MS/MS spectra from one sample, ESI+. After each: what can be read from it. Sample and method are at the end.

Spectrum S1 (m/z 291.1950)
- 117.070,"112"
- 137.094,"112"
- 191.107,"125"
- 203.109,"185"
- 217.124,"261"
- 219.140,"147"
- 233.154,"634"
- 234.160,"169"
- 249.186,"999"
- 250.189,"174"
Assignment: Composition C18H27O3+; not identified further. Estimated probability 1.00. Observed at 6.6 min.
Structure candidates, most likely first: COC(=O)CC(O)c1cc(C(C)(C)C)c(O)c(C(C)(C)C)c1 as [M+H-H2O]+: 0.08; 1-(3,5-ditert-butyl-4-hydroxyphenyl)butane-1,3-dione, CC(=O)CC(=O)c1cc(C(C)(C)C)c(O)c(C(C)(C)C)c1 as [M+H]+: 0.05; something else: 0.87
Peaks: 117.070 = C9H9+; 191.107 = C12H15O2+; 233.154 = C15H21O2+ loss of C3H6O; 249.186 = C16H25O2+ loss of C2H2O

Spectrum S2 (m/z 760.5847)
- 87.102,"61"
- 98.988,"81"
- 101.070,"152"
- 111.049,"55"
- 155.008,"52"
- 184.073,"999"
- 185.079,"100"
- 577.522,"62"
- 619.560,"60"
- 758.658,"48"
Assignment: Composition C42H83NO8P+; not identified further. Estimated probability 0.99. Observed at 9.1 min.

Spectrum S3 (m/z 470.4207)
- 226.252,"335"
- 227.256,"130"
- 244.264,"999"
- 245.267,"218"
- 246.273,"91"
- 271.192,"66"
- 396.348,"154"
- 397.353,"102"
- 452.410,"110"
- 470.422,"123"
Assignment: Ion C28H56NO4+, likely [M+H]+ of C28H55NO4; structure open. Likely class: Fatty Acyls. Estimated probability 0.90. Observed at 9.5 min.
Peaks: 226.252 = C15H32N+; 244.264 = C15H34NO+; 271.192 = C15H27O4+; 396.348 = C24H46NO3+ loss of C4H10O; 452.410 = C28H54NO3+ loss of H2O; 470.422 = precursor

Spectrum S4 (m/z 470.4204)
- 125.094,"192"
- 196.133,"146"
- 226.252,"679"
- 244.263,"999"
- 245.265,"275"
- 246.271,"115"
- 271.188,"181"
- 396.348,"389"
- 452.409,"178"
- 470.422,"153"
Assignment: Ion C28H56NO4+, likely [M+H]+ of C28H55NO4; structure open. Estimated probability 0.92. Observed at 9.5 min.
Peaks: 196.133 = C11H18NO2+; 226.252 = C15H32N+; 244.263 = C15H34NO+; 271.188 = C15H27O4+; 396.348 = C24H46NO3+ loss of C4H10O; 452.409 = C28H54NO3+ loss of H2O; 470.422 = precursor

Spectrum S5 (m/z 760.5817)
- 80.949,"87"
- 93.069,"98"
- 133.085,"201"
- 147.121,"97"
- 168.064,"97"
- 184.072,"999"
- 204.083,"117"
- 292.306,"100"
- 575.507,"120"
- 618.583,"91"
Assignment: Lipid PC 34:1 (C42H82NO8P, [M+H]+); chains and positions are not fixed. Estimated probability 1.00. Observed at 8.3 min.
Peaks: 168.064 = C8H10NO3+; 575.507 = C40H65NO+•; 618.583 = C40H76NO3+

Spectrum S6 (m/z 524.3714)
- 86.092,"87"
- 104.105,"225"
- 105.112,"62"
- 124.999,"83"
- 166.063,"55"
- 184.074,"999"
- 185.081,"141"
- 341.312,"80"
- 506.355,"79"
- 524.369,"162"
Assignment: Composition C26H55NO7P+; not identified further. Estimated probability 0.99. Observed at 7.4 min.
Peaks: 124.999 = C2H6O4P+; 166.063 = C5H13NO3P+; 185.081 = C9H13O4+; 524.369 = precursor

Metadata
Species: Homo sapiens
Acquired on: maXis
Run details: method: maXis; clinical group: non-cystic fibrosis; time: day -230; material: sputum
Title: Rapid Response non-CF1
Tags: sputum
